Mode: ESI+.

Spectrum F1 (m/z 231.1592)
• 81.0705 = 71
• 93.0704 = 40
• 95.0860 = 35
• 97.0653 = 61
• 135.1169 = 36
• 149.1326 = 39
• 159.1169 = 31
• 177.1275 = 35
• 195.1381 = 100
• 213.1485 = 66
Likely formula C12H22O4 ([M+H]+, ion C12H23O4+). tR 3.9 min.
Fragment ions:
  81.0705 = C6H9+
  93.0704 = C7H9+
  95.0860 = C7H11+
  97.0653 = C6H9O+
  135.1169 = C10H15+ (loss of C2H8O4)
  149.1326 = C11H17+ (loss of CH6O4)
  159.1169 = C12H15+ (loss of H8O4)
  177.1275 = C12H17O+ (loss of 3 H2O)
  195.1381 = C12H19O2+ (loss of 2 H2O)
  213.1485 = C12H21O3+ (loss of H2O)
Structure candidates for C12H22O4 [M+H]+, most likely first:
  Dodecanedioic acid, O=C(O)CCCCCCCCCCC(=O)O 0.26
  something else 0.74

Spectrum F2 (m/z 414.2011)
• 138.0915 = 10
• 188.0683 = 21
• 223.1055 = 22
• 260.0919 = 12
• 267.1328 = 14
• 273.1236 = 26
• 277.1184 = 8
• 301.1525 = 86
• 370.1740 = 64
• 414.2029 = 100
Not annotated. tR 3.9 min.

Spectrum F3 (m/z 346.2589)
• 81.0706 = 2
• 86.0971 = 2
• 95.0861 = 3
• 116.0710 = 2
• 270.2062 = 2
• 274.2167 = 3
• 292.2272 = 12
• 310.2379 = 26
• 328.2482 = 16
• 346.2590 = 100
Likely formula C18H35NO5 ([M+H]+, ion C18H36NO5+). tR 3.9 min.
Fragment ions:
  81.0706 = C6H9+
  86.0971 = C5H12N+
  95.0861 = C7H11+
  116.0710 = C5H10NO2+
  270.2062 = C15H28NO3+ (loss of C3H8O2)
  274.2167 = C18H28NO+ (loss of H8O4)
  292.2272 = C18H30NO2+ (loss of 3 H2O)
  310.2379 = C18H32NO3+ (loss of 2 H2O)
  328.2482 = C18H34NO4+ (loss of H2O)
  346.2590 = precursor
Structure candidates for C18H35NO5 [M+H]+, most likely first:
  CC1NC(CCC(O)CCCCCCC(O)CC(=O)O)CCC1O 0.23
  CC1CNC(C)C(O)C(C)(O)COC(=O)C(C)CCCC(C)(O)C1 0.05
  something else 0.72

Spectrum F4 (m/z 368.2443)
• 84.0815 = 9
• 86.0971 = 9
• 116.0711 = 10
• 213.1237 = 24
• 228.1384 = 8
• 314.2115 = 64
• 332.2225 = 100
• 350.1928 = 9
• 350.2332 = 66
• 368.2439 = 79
Likely formula C20H33NO5 ([M+H]+, ion C20H34NO5+). tR 3.9 min.
Fragment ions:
  84.0815 = C5H10N+
  86.0971 = C5H12N+
  116.0711 = C5H10NO2+
  314.2115 = C20H28NO2+ (loss of 3 H2O)
  332.2225 = C20H30NO3+ (loss of 2 H2O)
  350.2332 = C20H32NO4+ (loss of H2O)
  368.2439 = precursor

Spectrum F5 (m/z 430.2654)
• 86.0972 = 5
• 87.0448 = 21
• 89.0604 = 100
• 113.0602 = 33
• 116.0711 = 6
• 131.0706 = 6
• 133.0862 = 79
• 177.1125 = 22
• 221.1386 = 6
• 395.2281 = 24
Likely formula C18H36O10 ([M+NH4]+, ion C18H40NO10+). tR 3.9 min.
Fragment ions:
  87.0448 = C4H7O2+
  89.0604 = C4H9O2+
  113.0602 = C6H9O2+
  131.0706 = C6H11O3+
  133.0862 = C6H13O3+
  177.1125 = C8H17O4+
  221.1386 = C10H21O5+
  395.2281 = C18H35O9+ (loss of H2O + NH3)
Structure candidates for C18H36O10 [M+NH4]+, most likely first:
  O=C(O)CCCOCCOCCOCCOCCOCCOCCOCCO (in silico) 0.08
  COC(=O)CCOCCOCCOCCOCCOCCOCCOCCO 0.08
  O=CCOCCOCCOCCOCCOCCOCCOCCOCCO (in silico) 0.04
  something else 0.80

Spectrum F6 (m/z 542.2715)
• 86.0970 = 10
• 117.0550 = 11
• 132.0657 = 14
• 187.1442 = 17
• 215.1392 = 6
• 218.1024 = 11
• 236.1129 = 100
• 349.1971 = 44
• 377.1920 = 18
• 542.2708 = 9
Likely formula C25H39N3O10 ([M+H]+, ion C25H40N3O10+). Class: Carboxylic acids and derivatives. tR 3.9 min.
Fragment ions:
  86.0970 = C5H12N+
  117.0550 = C5H9O3+
  132.0657 = C5H10NO3+
  187.1442 = C9H19N2O2+
  215.1392 = C10H19N2O3+
  218.1024 = C9H16NO5+
  236.1129 = C9H18NO6+
  349.1971 = C15H29N2O7+
  377.1920 = C16H29N2O8+
  542.2708 = precursor
Structure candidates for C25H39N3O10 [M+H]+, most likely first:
  CCC(C)C(NC(=O)C(NCC(=O)C(O)C(O)C(O)CO)C(C)O)C(=O)NC(Cc1ccccc1)C(=O)O (in silico) 0.08
  CC(C)CC(NC(=O)C(NCC(=O)C(O)C(O)C(O)CO)C(C)O)C(=O)NC(Cc1ccccc1)C(=O)O (in silico) 0.07
  something else 0.85

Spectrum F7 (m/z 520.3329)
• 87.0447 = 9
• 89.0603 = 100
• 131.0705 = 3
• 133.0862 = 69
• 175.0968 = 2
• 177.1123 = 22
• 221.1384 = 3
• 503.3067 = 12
[M+NH4]+, C22H46O12, OCCOCCOCCOCCOCCOCCOCCOCCOCCOCCOCCO, undecaethylene glycol [level 2]. Belongs to Organic oxygen compounds > Organooxygen compounds. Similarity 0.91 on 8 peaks. tR 3.9 min.
Fragment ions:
  87.0447 = C4H7O2+
  89.0603 = C4H9O2+
  131.0705 = C6H11O3+
  133.0862 = C6H13O3+
  175.0968 = C8H15O4+
  177.1123 = C8H17O4+
  221.1384 = C10H21O5+
  503.3067 = C22H47O12+ (loss of NH3)

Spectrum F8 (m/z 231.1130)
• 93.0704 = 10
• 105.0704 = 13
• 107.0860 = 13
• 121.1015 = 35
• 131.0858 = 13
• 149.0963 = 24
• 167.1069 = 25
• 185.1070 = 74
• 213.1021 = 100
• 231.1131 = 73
Likely formula C13H14N2O2 ([M+H]+, ion C13H15N2O2+). tR 3.9 min.
Fragment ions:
  93.0704 = C7H9+
  105.0704 = C8H9+
  107.0860 = C8H11+
  131.0858 = C10H11+
  149.0963 = C10H13O+ (loss of C3H2N2O)
  185.1070 = C12H13N2+ (loss of CH2O2)
  213.1021 = C13H13N2O+ (loss of H2O)
  231.1131 = precursor

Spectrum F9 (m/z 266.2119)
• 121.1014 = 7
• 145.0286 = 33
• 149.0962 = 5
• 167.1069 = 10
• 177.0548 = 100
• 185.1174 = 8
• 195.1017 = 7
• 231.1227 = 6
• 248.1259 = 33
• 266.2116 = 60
Unknown. tR 3.9 min.

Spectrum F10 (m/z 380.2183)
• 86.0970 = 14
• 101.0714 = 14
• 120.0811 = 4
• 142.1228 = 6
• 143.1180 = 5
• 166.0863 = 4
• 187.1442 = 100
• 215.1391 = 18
Likely formula C19H29N3O5 ([M+H]+, ion C19H30N3O5+). Class: Polypeptides. tR 3.9 min.
Fragment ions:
  86.0970 = C5H12N+
  101.0714 = C4H9N2O+
  142.1228 = C8H16NO+
  143.1180 = C7H15N2O+
  187.1442 = C9H19N2O2+
  215.1391 = C10H19N2O3+
Structure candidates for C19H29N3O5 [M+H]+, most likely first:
  Thr-Ile-Phe, CCC(C)C(NC(=O)C(N)C(C)O)C(=O)NC(Cc1ccccc1)C(=O)O 0.44
  Thr-Leu-Phe, CC(C)CC(NC(=O)C(N)C(C)O)C(=O)NC(Cc1ccccc1)C(=O)O 0.07
  something else 0.49

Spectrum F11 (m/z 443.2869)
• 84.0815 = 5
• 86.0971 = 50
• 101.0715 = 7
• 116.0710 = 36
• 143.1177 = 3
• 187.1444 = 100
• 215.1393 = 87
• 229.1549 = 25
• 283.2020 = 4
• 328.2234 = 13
Likely formula C21H38N4O6 ([M+H]+, ion C21H39N4O6+). tR 4.0 min.
Fragment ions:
  84.0815 = C5H10N+
  86.0971 = C5H12N+
  101.0715 = C4H9N2O+
  116.0710 = C5H10NO2+
  187.1444 = C9H19N2O2+
  215.1393 = C10H19N2O3+
  229.1549 = C11H21N2O3+
  328.2234 = C16H30N3O4+
Structure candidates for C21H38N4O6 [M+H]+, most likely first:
  CCC(C)C(NC(=O)C(N)C(C)O)C(=O)NC(C(=O)N1CCCC1C(=O)O)C(C)CC (in silico) 0.07
  CCC(C)C(NC(=O)C(N)C(C)O)C(=O)NC(CC(C)C)C(=O)N1CCCC1C(=O)O (in silico) 0.04
  something else 0.89

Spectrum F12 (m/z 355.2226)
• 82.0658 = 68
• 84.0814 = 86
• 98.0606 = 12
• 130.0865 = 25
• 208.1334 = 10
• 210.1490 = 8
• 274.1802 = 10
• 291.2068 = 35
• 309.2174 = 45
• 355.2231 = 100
Composition C18H31N2O5+; not identified further. This ion alone may not settle the call. tR 4.0 min.
Fragment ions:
  82.0658 = C5H8N+
  84.0814 = C5H10N+
  98.0606 = C5H8NO+
  130.0865 = C6H12NO2+
  208.1334 = C12H18NO2+
  210.1490 = C12H20NO2+
  274.1802 = C17H24NO2+ (loss of CH7NO3)
  291.2068 = C17H27N2O2+ (loss of CH2O2 + H2O)
  309.2174 = C17H29N2O3+ (loss of CH2O2)
  355.2231 = precursor

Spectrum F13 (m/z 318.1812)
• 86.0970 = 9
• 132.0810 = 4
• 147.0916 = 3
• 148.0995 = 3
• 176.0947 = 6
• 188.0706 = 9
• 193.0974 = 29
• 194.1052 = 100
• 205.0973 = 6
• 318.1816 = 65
Tentative composition C17H24N3O3+. tR 4.0 min.
Fragment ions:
  86.0970 = C5H12N+
  132.0810 = C9H10N+
  188.0706 = C11H10NO2+
  193.0974 = C10H13N2O2+
  194.1052 = C10H14N2O2+•
  205.0973 = C11H13N2O2+
  318.1816 = precursor

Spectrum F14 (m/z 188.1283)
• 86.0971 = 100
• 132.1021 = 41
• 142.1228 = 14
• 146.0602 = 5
Likely formula C9H17NO3 ([M+H]+, ion C9H18NO3+). Class: Carboxylic acids and derivatives. tR 4.0 min.
Fragment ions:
  86.0971 = C5H12N+
  132.1021 = C6H14NO2+ (loss of C3H4O)
  142.1228 = C8H16NO+ (loss of CH2O2)
Structure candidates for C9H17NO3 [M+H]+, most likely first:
  4-methyl-2-(propanoylamino)pentanoic acid, CCC(=O)NC(CC(C)C)C(=O)O 0.22
  something else 0.78

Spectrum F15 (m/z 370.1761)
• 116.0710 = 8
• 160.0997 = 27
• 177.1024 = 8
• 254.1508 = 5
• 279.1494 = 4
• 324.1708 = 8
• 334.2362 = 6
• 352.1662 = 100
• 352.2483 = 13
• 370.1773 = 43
Likely formula C20H23N3O4 ([M+H]+, ion C20H24N3O4+). tR 4.0 min.
Fragment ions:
  116.0710 = C5H10NO2+
  160.0997 = C10H12N2+•
  177.1024 = C10H13N2O+
  254.1508 = C12H20N3O3+
  279.1494 = C18H19N2O+ (loss of C2H5NO3)
  324.1708 = C19H22N3O2+ (loss of CH2O2)
  352.1662 = C20H22N3O3+ (loss of H2O)
  370.1773 = precursor

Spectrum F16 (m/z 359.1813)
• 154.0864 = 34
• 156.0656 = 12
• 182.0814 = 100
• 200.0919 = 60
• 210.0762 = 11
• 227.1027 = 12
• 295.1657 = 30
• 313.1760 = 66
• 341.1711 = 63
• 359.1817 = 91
Likely formula C16H26N2O7 ([M+H]+, ion C16H27N2O7+). Class: Carboxylic acids and derivatives. tR 4.0 min.
Fragment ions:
  154.0864 = C8H12NO2+
  156.0656 = C7H10NO3+
  182.0814 = C9H12NO3+
  200.0919 = C9H14NO4+
  210.0762 = C10H12NO4+
  227.1027 = C10H15N2O4+
  295.1657 = C15H23N2O4+ (loss of CH2O2 + H2O)
  313.1760 = C15H25N2O5+ (loss of CH2O2)
  341.1711 = C16H25N2O6+ (loss of H2O)
  359.1817 = precursor

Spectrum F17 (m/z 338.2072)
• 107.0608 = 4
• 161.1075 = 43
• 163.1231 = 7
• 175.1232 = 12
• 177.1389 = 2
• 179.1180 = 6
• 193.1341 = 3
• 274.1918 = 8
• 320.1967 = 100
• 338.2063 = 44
Likely formula C17H27N3O4 ([M+H]+, ion C17H28N3O4+). Class: Carboxylic acids and derivatives. tR 4.0 min.
Fragment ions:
  161.1075 = C10H13N2+
  163.1231 = C10H15N2+
  175.1232 = C11H15N2+
  179.1180 = C10H15N2O+
  274.1918 = C16H24N3O+ (loss of CH2O2 + H2O)
  320.1967 = C17H26N3O3+ (loss of H2O)
  338.2063 = precursor

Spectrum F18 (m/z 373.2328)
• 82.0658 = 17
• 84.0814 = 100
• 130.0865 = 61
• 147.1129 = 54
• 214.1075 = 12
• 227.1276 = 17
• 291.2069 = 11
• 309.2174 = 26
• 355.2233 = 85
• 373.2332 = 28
Likely formula C18H32N2O6 ([M+H]+, ion C18H33N2O6+). Class: Carboxylic acids and derivatives. tR 4.0 min.
Fragment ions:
  82.0658 = C5H8N+
  84.0814 = C5H10N+
  130.0865 = C6H12NO2+
  147.1129 = C6H15N2O2+
  214.1075 = C10H16NO4+
  227.1276 = C12H19O4+
  291.2069 = C17H27N2O2+ (loss of CH6O4)
  309.2174 = C17H29N2O3+ (loss of CH2O2 + H2O)
  355.2233 = C18H31N2O5+ (loss of H2O)
  373.2332 = precursor

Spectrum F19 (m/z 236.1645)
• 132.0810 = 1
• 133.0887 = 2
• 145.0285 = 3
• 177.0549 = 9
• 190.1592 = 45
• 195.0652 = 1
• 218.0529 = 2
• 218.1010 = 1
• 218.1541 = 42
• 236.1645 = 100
Likely formula C14H21NO2 ([M+H]+, ion C14H22NO2+). Class: Pyridines and derivatives. tR 4.0 min.
Fragment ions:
  190.1592 = C13H20N+ (loss of CH2O2)
  218.1541 = C14H20NO+ (loss of H2O)
  236.1645 = precursor

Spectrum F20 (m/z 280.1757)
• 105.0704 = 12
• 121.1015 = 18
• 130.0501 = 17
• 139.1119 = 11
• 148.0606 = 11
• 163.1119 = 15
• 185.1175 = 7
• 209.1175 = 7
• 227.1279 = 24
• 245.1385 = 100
Likely formula C12H22O6 ([M+NH4]+, ion C12H26NO6+). tR 4.0 min.
Fragment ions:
  105.0704 = C8H9+
  139.1119 = C9H15O+
  163.1119 = C11H15O+
  185.1175 = C10H17O3+ (loss of C2H9NO3)
  209.1175 = C12H17O3+ (loss of H9NO3)
  227.1279 = C12H19O4+ (loss of 2 H2O + NH3)
  245.1385 = C12H21O5+ (loss of H2O + NH3)

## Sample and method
Sample origin: Mus musculus
Mass spectrometer: Q Exactive
Study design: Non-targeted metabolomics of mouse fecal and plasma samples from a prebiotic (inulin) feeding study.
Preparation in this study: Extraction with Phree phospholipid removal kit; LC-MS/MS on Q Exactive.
Sample metadata: material: feces; extract: Phree phospholipid removal kit; treatment: inulin prebiotic
Study: Plasma and Fecal Samples
Keywords: metabolomics, plasma
Repository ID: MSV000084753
